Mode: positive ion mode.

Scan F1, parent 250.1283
strong (>30%): 88.076 [C4H10NO+] 100.075 [C5H10NO+] 232.118 [C10H18NO5+ (loss of H2O)]
medium (5-30%): 70.066 [C4H8N+] 85.029 [C4H5O2+] 97.028 [C5H5O2+] 109.029 [C6H5O2+] 127.038 [C6H7O3+] 130.086 [C6H12NO2+] 214.108 [C10H16NO4+ (loss of 2 H2O)] 233.120 250.129 [C10H20NO6+ (precursor)]
weak (<5%): 69.034 [C4H5O+] 81.033 128.070 [C6H10NO2+] 138.054 170.080 172.096 [C8H14NO3+ (loss of C2H6O3)]
Result: Ion C10H20NO6+, likely [M+H]+ of C10H19NO6; structure open. Likely class: Organooxygen compounds. It comes off at 16 s.
Candidates for C10H19NO6 [M+H]+, with the chance of each: CC(=O)C(C)NC(C=O)C(O)C(O)C(O)CO (in silico), p=0.15; other, p=0.85

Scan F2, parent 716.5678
strong (>30%): 536.504 [C34H66NO3+] 537.508
medium (5-30%): 121.101 [C9H13+] 123.042 137.057 247.244 264.268 [C18H34N+] 272.259 [C16H34NO2+] 282.279 [C18H36NO+] 518.492 [C34H64NO2+] 538.510 554.515 [C34H68NO4+] 555.518
weak (<5%): 135.116 195.100 209.079 237.110 283.285
Result: Ion C40H78NO9+, likely [M+H]+ of C40H77NO9; structure open. Likely class: Sphingolipids. It comes off at 600 s.

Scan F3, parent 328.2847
strong (>30%): 100.075 [C5H10NO+]
medium (5-30%): 101.079 160.096 [C7H14NO3+] 328.283 [C19H38NO3+ (precursor)]
Result: Ion C19H38NO3+, likely [M+H]+ of C19H37NO3; structure open. It comes off at 402 s.
Candidates, with the chance of each: dodecyl 3-morpholin-4-ylpropanoate, CCCCCCCCCCCCOC(=O)CCN1CCOCC1 as [M+H]+, p=0.42; dodecyl 2-(4-methylmorpholin-4-ium-4-yl)acetate, CCCCCCCCCCCCOC(=O)C[N+]1(C)CCOCC1 as [M]+, p=0.03; other, p=0.55

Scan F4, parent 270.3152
strong (>30%): 270.315 [C18H40N+ (precursor)]
medium (5-30%): 186.221 [C12H28N+ (loss of C6H12)]
weak (<5%): 97.065 102.127 [C6H16N+] 121.100 123.116 157.016 184.206 [C12H26N+ (loss of C6H14)] 185.209 187.226
Result: Ion formula C18H40N+; adduct and structure open. Likely class: Organonitrogen compounds. It comes off at 404 s.

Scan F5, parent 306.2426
strong (>30%): 219.174 [C15H23O+ (loss of C4H9NO)]
medium (5-30%): 203.142 [C14H19O+] 220.177
weak (<5%): 204.146
Result: Ion formula C19H32NO2+; adduct and structure open. Likely class: Benzene and substituted derivatives. It comes off at 307 s.

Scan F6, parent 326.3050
strong (>30%): 88.076 [C4H10NO+] 326.305 [C20H40NO2+ (precursor)]
medium (5-30%): 85.101 [C6H13+]
weak (<5%): 70.065 [C4H8N+] 71.086 81.070 89.079 95.085 [C7H11+] 109.100
Result: Ion formula C20H40NO2+; adduct and structure open. It comes off at 532 s.

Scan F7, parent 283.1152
strong (>30%): 74.095 83.088 88.076 97.063 [C4H10NaO+] 102.089 105.067 109.066 [C7H9O+] 111.080 [C7H11O+] 113.059 [C6H9O2+] 119.086 [C9H11+] 123.079 135.116 [C10H15+] 137.094 [C7H14NaO+] 193.080 209.079 223.091 256.265 281.136
Result: Ion formula C12H20NaO6+; adduct and structure open. It comes off at 536 s.
Candidates for C12H20O6 [M+Na]+, with the chance of each: 1,2,3-tripropanoylglycerol, CCC(=O)OCC(COC(=O)CC)OC(=O)CC, p=0.17; COC1(C)CC(OC(C)=O)OC(C)C1OC(C)=O, p=0.06; other, p=0.77

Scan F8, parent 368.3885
strong (>30%): 368.388 [C24H50NO+ (precursor)]
medium (5-30%): 130.159 [C8H20N+] 256.264 [C16H34NO+] 312.326 [C20H42NO+ (loss of C4H8)]
weak (<5%): 88.075 [C4H10NO+] 107.085 [C8H11+] 109.101 [C8H13+] 121.061 123.041 123.080 131.162 137.056 137.097 179.068 209.078 237.109 257.266 313.329
Result: Ion C24H50NO+, likely [M+H]+ of C24H49NO; structure open. Likely class: Fatty Acyls. It comes off at 631 s.
Candidates for C24H49NO [M+H]+, with the chance of each: N,N-dibutylhexadecanamide, CCCCCCCCCCCCCCCC(=O)N(CCCC)CCCC, p=0.29; CCCCCCCCCCCCCCCC(=O)N(CC(C)C)CC(C)C (in silico), p=0.10; other, p=0.61

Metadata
Source given for the study: food metagenome
Mass spectrometer: maXis
Preparation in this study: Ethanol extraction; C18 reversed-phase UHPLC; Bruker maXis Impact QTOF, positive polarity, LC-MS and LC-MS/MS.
Food: Cocura pulp (no skin)
Setting: Amazon food
Material: food
Method: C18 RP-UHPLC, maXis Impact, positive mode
Extract: ethanol
Study: UrbanizationGradient Foods
Tags: food, amazon
MassIVE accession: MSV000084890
